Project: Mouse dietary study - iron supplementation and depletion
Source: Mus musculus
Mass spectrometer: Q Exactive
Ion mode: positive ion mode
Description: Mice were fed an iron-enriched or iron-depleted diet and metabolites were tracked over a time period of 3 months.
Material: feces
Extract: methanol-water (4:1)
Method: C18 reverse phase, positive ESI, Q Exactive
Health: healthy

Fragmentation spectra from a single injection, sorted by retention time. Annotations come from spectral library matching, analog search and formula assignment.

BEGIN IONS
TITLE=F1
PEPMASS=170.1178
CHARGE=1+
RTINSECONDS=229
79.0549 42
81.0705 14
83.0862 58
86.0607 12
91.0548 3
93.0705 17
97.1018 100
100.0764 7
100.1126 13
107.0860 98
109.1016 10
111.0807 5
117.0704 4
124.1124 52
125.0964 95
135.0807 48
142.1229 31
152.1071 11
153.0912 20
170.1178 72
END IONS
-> Ion formula C9H16NO2+; adduct and structure open. (p = 1.00).
Assigned peaks: 79.0549 C6H7+; 81.0705 C6H9+; 83.0862 C6H11+; 86.0607 C4H8NO+; 93.0705 C7H9+; 97.1018 C7H13+; 100.0764 C5H10NO+; 100.1126 C6H14N+; 107.0860 C8H11+; 109.1016 C8H13+; 111.0807 C7H11O+; 124.1124 C8H14N+; 125.0964 C8H13O+; 135.0807 C9H11O+; 142.1229 C8H16NO+; 152.1071 C9H14NO+; 153.0912 C9H13O2+; 170.1178 C9H16NO2+ precursor

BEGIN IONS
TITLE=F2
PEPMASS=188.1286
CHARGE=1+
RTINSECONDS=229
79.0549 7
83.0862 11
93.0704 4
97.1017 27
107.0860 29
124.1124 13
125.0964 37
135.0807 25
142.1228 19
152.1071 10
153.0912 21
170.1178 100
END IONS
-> C9H18NO3+; most likely C9H17NO3 as [M+H]+. No structure assigned. (p = 0.98).
Chance of each structure for C9H17NO3 [M+H]+: 9-amino-9-oxononanoic acid, NC(=O)CCCCCCCC(=O)O 33%; 8-amino-7-oxononanoic acid, CC(N)C(=O)CCCCCC(=O)O 7%; 8-amino-2-methyl-8-oxooctanoic acid, CC(CCCCCC(N)=O)C(=O)O 5%; something else 55%
Assigned peaks: 79.0549 C6H7+; 83.0862 C6H11+; 97.1017 C7H13+; 107.0860 C8H11+; 124.1124 C8H14N+; 125.0964 C8H13O+; 135.0807 C9H11O+; 142.1228 C8H16NO+; 152.1071 C9H14NO+; 153.0912 C9H13O2+; 170.1178 C9H16NO2+

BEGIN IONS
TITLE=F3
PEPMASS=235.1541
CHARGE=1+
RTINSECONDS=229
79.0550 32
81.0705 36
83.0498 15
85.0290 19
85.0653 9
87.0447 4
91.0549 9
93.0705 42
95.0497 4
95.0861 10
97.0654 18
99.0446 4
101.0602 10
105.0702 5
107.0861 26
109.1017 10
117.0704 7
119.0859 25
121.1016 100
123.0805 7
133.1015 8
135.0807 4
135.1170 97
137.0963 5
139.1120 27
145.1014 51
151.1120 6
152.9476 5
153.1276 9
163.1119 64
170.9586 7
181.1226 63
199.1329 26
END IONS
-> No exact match. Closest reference: FA 13:1;O3 ([M+H]+ 261.1697), shifted by -26.0157 (-C2H2). Likely C11H22O5, observed as [M+H]+. The scaffold is a hypothesis.
Assigned peaks: 79.0550 C6H7+; 81.0705 C6H9+; 83.0498 C5H7O+; 91.0549 C7H7+; 93.0705 C7H9+; 95.0861 C7H11+; 97.0654 C6H9O+; 99.0446 C5H7O2+; 101.0602 C5H9O2+; 105.0702 C8H9+; 107.0861 C8H11+; 117.0704 C9H9+; 119.0859 C9H11+; 121.1016 C9H13+; 123.0805 C8H11O+; 135.0807 C9H11O+; 135.1170 C10H15+; 137.0963 C9H13O+; 139.1120 C9H15O+; 145.1014 C11H13+; 153.1276 C10H17O+; 163.1119 C11H15O+; 181.1226 C11H17O2+; 199.1329 C11H19O3+

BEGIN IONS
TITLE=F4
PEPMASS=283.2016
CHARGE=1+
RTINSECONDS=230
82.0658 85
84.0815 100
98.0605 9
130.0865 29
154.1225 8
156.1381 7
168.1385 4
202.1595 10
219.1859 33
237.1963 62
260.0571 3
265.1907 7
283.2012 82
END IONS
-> Ion formula C15H27N2O3+; adduct and structure open. (p = 0.96).
Assigned peaks: 82.0658 C5H8N+; 84.0815 C5H10N+; 98.0605 C5H8NO+; 130.0865 C6H12NO2+; 154.1225 C9H16NO+; 156.1381 C9H18NO+; 202.1595 C14H20N+; 219.1859 C14H23N2+; 237.1963 C14H25N2O+; 265.1907 C15H25N2O2+; 283.2012 C15H27N2O3+ precursor

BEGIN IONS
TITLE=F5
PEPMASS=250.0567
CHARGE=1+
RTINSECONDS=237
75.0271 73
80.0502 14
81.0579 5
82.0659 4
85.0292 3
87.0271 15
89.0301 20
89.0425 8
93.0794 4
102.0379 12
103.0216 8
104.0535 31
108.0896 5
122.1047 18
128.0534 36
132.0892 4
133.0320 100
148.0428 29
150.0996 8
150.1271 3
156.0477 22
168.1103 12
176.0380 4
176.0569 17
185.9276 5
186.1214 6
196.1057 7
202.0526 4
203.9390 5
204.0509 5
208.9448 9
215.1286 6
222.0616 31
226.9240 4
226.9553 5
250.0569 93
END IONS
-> Formula C9H15NO3S2 ([M+H]+), rings plus double bonds: 3. No structure assigned.
Assigned peaks: 75.0271 C3H7S+; 80.0502 C5H6N+; 87.0271 C4H7S+; 89.0425 C4H9S+; 102.0379 C4H8NS+; 103.0216 C4H7OS+; 104.0535 C4H10NS+; 128.0534 C6H10NS+; 133.0320 C5H9O2S+; 148.0428 C5H10NO2S+; 156.0477 C7H10NOS+; 176.0380 C6H10NO3S+; 176.0569 C7H14NS2+; 204.0509 C8H14NOS2+; 222.0616 C8H16NO2S2+; 250.0569 C9H16NO3S2+ precursor

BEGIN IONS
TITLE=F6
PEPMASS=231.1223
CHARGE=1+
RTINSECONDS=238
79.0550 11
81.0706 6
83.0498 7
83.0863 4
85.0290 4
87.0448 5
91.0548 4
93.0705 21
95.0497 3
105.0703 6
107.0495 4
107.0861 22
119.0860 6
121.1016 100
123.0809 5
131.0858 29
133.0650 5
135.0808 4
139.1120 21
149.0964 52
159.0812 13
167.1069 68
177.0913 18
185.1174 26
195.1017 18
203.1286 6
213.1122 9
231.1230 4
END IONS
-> Ion formula C11H19O5+; adduct and structure open. (p = 0.99).
Assigned peaks: 79.0550 C6H7+; 81.0706 C6H9+; 83.0498 C5H7O+; 83.0863 C6H11+; 87.0448 C4H7O2+; 91.0548 C7H7+; 93.0705 C7H9+; 105.0703 C8H9+; 107.0861 C8H11+; 119.0860 C9H11+; 121.1016 C9H13+; 123.0809 C8H11O+; 131.0858 C10H11+; 133.0650 C9H9O+; 139.1120 C9H15O+; 149.0964 C10H13O+; 159.0812 C11H11O+; 167.1069 C10H15O2+; 177.0913 C11H13O2+; 185.1174 C10H17O3+; 195.1017 C11H15O3+; 203.1286 C10H19O4+; 213.1122 C11H17O4+; 231.1230 C11H19O5+ precursor

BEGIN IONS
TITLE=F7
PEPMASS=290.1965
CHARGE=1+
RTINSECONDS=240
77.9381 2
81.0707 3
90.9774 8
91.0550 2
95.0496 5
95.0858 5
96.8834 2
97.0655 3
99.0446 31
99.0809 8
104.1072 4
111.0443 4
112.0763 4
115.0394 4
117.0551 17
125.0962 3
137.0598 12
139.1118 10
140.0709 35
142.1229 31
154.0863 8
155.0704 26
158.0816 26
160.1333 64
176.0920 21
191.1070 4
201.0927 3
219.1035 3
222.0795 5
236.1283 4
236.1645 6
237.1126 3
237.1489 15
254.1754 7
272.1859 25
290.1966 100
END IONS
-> C14H28NO5+; most likely C14H27NO5 as [M+H]+. No structure assigned. (p = 0.73).
Assigned peaks: 81.0707 C6H9+; 95.0496 C6H7O+; 95.0858 C7H11+; 97.0655 C6H9O+; 99.0446 C5H7O2+; 99.0809 C6H11O+; 104.1072 C5H14NO+; 111.0443 C6H7O2+; 112.0763 C6H10NO+; 115.0394 C5H7O3+; 117.0551 C5H9O3+; 125.0962 C8H13O+; 137.0598 C8H9O2+; 139.1118 C9H15O+; 140.0709 C7H10NO2+; 142.1229 C8H16NO+; 154.0863 C8H12NO2+; 155.0704 C8H11O3+; 158.0816 C7H12NO3+; 160.1333 C8H18NO2+; 176.0920 C7H14NO4+; 191.1070 C12H15O2+; 236.1645 C14H22NO2+; 237.1489 C14H21O3+; 254.1754 C14H24NO3+; 272.1859 C14H26NO4+; 290.1966 C14H28NO5+ precursor

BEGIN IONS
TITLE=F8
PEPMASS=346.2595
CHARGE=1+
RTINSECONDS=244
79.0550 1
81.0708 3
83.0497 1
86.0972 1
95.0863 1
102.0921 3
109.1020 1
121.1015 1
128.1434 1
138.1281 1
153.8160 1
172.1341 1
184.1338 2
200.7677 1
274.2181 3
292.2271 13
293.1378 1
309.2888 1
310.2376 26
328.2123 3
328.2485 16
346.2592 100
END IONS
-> C18H36NO5+; most likely C18H35NO5 as [M+H]+. No structure assigned. (p = 0.92).
Chance of each structure for C18H35NO5 [M+H]+: CC1NC(CCC(O)CCCCCCC(O)CC(=O)O)CCC1O 23%; CC1CNC(C)C(O)C(C)(O)COC(=O)C(C)CCCC(C)(O)C1 5%; something else 72%
Assigned peaks: 79.0550 C6H7+; 81.0708 C6H9+; 86.0972 C5H12N+; 95.0863 C7H11+; 102.0921 C5H12NO+; 109.1020 C8H13+; 138.1281 C9H16N+; 172.1341 C9H18NO2+; 184.1338 C10H18NO2+; 274.2181 C18H28NO+; 292.2271 C18H30NO2+; 310.2376 C18H32NO3+; 328.2485 C18H34NO4+; 346.2592 C18H36NO5+ precursor

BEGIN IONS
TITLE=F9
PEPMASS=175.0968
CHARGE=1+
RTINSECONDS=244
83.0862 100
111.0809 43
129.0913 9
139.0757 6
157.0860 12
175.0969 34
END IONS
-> Neutral formula C8H14O4 ([M+H]+); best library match Suberic acid, SMILES O=C(O)CCCCCCC(=O)O. Lipid shorthand: FA 8:1;O2.
Assigned peaks: 83.0862 C6H11+; 111.0809 C7H11O+; 129.0913 C7H13O2+; 139.0757 C8H11O2+; 157.0860 C8H13O3+; 175.0969 C8H15O4+ precursor

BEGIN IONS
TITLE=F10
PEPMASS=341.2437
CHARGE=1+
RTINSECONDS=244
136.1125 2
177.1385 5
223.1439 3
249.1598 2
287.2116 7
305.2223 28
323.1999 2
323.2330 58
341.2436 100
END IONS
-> Ion formula C18H33N2O4+; adduct and structure open. (p = 0.99).
Assigned peaks: 177.1385 C11H17N2+; 223.1439 C12H19N2O2+; 287.2116 C18H27N2O+; 305.2223 C18H29N2O2+; 323.2330 C18H31N2O3+; 341.2436 C18H33N2O4+ precursor

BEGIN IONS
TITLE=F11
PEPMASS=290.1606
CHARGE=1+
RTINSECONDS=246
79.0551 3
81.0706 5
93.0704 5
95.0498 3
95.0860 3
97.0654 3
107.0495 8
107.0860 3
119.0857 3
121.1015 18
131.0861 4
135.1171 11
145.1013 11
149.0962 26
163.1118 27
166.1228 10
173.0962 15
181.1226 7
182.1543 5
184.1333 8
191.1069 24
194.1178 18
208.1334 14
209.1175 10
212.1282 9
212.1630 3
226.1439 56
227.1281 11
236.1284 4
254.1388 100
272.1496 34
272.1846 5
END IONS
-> Ion formula probably C13H24NO6+. This ion alone may not settle the call. (p = 0.67).
Assigned peaks: 81.0706 C6H9+; 93.0704 C7H9+; 107.0495 C7H7O+; 121.1015 C9H13+; 131.0861 C10H11+; 135.1171 C10H15+; 145.1013 C11H13+; 149.0962 C10H13O+; 163.1118 C11H15O+; 166.1228 C10H16NO+; 173.0962 C12H13O+; 181.1226 C11H17O2+; 182.1543 C11H20NO+; 184.1333 C10H18NO2+; 191.1069 C12H15O2+; 194.1178 C11H16NO2+; 208.1334 C12H18NO2+; 209.1175 C12H17O3+; 212.1282 C11H18NO3+; 226.1439 C12H20NO3+; 227.1281 C12H19O4+; 236.1284 C13H18NO3+; 254.1388 C13H20NO4+; 272.1496 C13H22NO5+

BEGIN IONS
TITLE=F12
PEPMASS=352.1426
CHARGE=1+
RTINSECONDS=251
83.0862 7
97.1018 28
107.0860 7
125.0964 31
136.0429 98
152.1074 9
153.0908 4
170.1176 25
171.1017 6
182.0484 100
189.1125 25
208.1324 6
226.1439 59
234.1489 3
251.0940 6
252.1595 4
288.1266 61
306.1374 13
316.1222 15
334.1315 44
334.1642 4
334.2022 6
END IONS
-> C14H26NO7S+; most likely C14H25NO7S as [M+H]+. No structure assigned. (p = 1.00).
Chance of each structure for C14H25NO7S [M+H]+: CS(=O)(=O)CCC(NC(=O)CCCCCCCC(=O)O)C(=O)O (in silico) 22%; something else 78%
Assigned peaks: 83.0862 C6H11+; 97.1018 C7H13+; 107.0860 C8H11+; 125.0964 C8H13O+; 136.0429 C4H10NO2S+; 152.1074 C9H14NO+; 170.1176 C9H16NO2+; 171.1017 C9H15O3+; 182.0484 C5H12NO4S+; 189.1125 C9H17O4+; 226.1439 C12H20NO3+; 288.1266 C13H22NO4S+; 306.1374 C13H24NO5S+; 316.1222 C14H22NO5S+; 334.1315 C14H24NO6S+

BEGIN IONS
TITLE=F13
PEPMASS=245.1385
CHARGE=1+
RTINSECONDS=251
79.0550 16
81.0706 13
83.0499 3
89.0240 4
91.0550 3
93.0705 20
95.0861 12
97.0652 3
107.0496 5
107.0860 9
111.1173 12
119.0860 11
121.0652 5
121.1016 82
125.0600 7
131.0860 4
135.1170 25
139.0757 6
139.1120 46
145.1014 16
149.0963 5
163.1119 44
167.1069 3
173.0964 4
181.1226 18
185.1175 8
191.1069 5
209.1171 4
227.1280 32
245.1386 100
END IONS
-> C12H21O5+; most likely C12H20O5 as [M+H]+. No structure assigned. (p = 0.94).
Chance of each structure for C12H20O5 [M+H]+: Pandangolide 1a, CC1CCCCCC(O)C(=O)C(O)CC(=O)O1 9%; 6-[5-(carboxymethyl)oxolan-2-yl]hexanoic acid, O=C(O)CCCCCC1CCC(CC(=O)O)O1 5%; O=C(O)CCCCCCCC1OC(=O)CC1O 3%; something else 83%
Assigned peaks: 79.0550 C6H7+; 81.0706 C6H9+; 89.0240 C3H5O3+; 93.0705 C7H9+; 95.0861 C7H11+; 107.0496 C7H7O+; 107.0860 C8H11+; 111.1173 C8H15+; 119.0860 C9H11+; 121.0652 C8H9O+; 121.1016 C9H13+; 125.0600 C7H9O2+; 131.0860 C10H11+; 135.1170 C10H15+; 139.0757 C8H11O2+; 139.1120 C9H15O+; 145.1014 C11H13+; 149.0963 C10H13O+; 163.1119 C11H15O+; 173.0964 C12H13O+; 181.1226 C11H17O2+; 185.1175 C10H17O3+; 191.1069 C12H15O2+; 209.1171 C12H17O3+; 227.1280 C12H19O4+; 245.1386 C12H21O5+ precursor

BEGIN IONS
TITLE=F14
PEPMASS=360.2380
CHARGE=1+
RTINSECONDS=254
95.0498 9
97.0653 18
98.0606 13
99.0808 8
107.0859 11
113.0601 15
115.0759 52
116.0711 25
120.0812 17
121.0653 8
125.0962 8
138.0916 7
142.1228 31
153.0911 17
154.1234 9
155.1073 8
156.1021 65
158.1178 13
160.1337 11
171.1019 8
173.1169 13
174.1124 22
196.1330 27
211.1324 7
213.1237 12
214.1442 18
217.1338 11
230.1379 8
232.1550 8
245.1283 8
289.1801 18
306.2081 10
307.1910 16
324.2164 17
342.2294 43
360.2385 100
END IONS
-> Ion formula probably C18H34NO6+. (p = 0.80).
Chance of each structure for C18H33NO6 [M+H]+: OCC1NC(C(O)CCCCC2CCCC3(CCCO3)O2)C(O)C1O 15%; something else 85%
Assigned peaks: 95.0498 C6H7O+; 97.0653 C6H9O+; 98.0606 C5H8NO+; 99.0808 C6H11O+; 107.0859 C8H11+; 113.0601 C6H9O2+; 115.0759 C6H11O2+; 116.0711 C5H10NO2+; 120.0812 C8H10N+; 121.0653 C8H9O+; 125.0962 C8H13O+; 138.0916 C8H12NO+; 142.1228 C8H16NO+; 153.0911 C9H13O2+; 154.1234 C9H16NO+; 155.1073 C9H15O2+; 156.1021 C8H14NO2+; 158.1178 C8H16NO2+; 160.1337 C8H18NO2+; 171.1019 C9H15O3+; 174.1124 C8H16NO3+; 196.1330 C11H18NO2+; 214.1442 C11H20NO3+; 232.1550 C11H22NO4+; 289.1801 C18H25O3+; 306.2081 C18H28NO3+; 307.1910 C18H27O4+; 342.2294 C18H32NO5+; 360.2385 C18H34NO6+ precursor

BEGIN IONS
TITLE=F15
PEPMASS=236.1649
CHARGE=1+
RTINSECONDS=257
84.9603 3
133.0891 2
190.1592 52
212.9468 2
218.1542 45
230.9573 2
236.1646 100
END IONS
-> C14H22NO2+; most likely C14H21NO2 as [M+H]+. No structure assigned. (p = 0.99).
Assigned peaks: 190.1592 C13H20N+; 218.1542 C14H20NO+; 236.1646 C14H22NO2+ precursor

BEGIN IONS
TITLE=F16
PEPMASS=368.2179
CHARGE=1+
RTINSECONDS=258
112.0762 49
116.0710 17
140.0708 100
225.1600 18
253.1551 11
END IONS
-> C18H30N3O5+; most likely C18H29N3O5 as [M+H]+. No structure assigned. (p = 1.00).
Chance of each structure for C18H29N3O5 [M+H]+: CCC(C)C(NC(=O)C1CCCN1C(C)=O)C(=O)N1CCCC1C(=O)O (in silico) 16%; CC(=O)N1CCCC1C(=O)NC(CC(C)C)C(=O)N1CCCC1C(=O)O (in silico) 9%; something else 75%
Assigned peaks: 112.0762 C6H10NO+; 116.0710 C5H10NO2+; 140.0708 C7H10NO2+; 225.1600 C12H21N2O2+; 253.1551 C13H21N2O3+

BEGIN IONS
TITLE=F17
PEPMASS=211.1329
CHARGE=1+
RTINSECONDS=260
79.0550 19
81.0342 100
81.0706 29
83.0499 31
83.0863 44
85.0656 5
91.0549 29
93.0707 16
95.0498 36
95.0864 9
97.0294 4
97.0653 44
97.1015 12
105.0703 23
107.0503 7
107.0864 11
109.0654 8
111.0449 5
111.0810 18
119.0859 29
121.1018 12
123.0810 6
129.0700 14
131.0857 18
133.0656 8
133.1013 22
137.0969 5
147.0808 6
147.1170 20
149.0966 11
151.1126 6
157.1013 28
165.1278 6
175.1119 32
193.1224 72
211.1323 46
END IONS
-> Ion formula C12H19O3+; adduct and structure open. (p = 1.00).
Chance of each structure for C12H18O3 [M+H]+: 2-furan-octanoic acid, O=C(O)CCCCCCCc1ccco1 29%; something else 71%
Assigned peaks: 79.0550 C6H7+; 81.0342 C5H5O+; 81.0706 C6H9+; 83.0499 C5H7O+; 83.0863 C6H11+; 85.0656 C5H9O+; 91.0549 C7H7+; 93.0707 C7H9+; 95.0498 C6H7O+; 95.0864 C7H11+; 97.0294 C5H5O2+; 97.0653 C6H9O+; 97.1015 C7H13+; 105.0703 C8H9+; 107.0503 C7H7O+; 107.0864 C8H11+; 109.0654 C7H9O+; 111.0449 C6H7O2+; 111.0810 C7H11O+; 119.0859 C9H11+; 121.1018 C9H13+; 123.0810 C8H11O+; 129.0700 C10H9+; 131.0857 C10H11+; 133.0656 C9H9O+; 133.1013 C10H13+; 137.0969 C9H13O+; 147.0808 C10H11O+; 147.1170 C11H15+; 149.0966 C10H13O+; 151.1126 C10H15O+; 157.1013 C12H13+; 165.1278 C11H17O+; 175.1119 C12H15O+; 193.1224 C12H17O2+; 211.1323 C12H19O3+ precursor

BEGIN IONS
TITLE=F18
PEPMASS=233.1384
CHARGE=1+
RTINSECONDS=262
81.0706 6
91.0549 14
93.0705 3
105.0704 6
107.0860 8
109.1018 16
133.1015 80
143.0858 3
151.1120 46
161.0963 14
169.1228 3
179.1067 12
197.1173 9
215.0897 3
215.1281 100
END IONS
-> C11H21O5+; most likely C11H20O5 as [M+H]+. No structure assigned. (p = 0.99).
Chance of each structure for C11H20O5 [M+H]+: 3-hydroxyundecanedioic acid, O=C(O)CCCCCCCC(O)CC(=O)O 45%; something else 55%
Assigned peaks: 81.0706 C6H9+; 91.0549 C7H7+; 105.0704 C8H9+; 107.0860 C8H11+; 109.1018 C8H13+; 133.1015 C10H13+; 151.1120 C10H15O+; 161.0963 C11H13O+; 179.1067 C11H15O2+; 197.1173 C11H17O3+; 215.1281 C11H19O4+
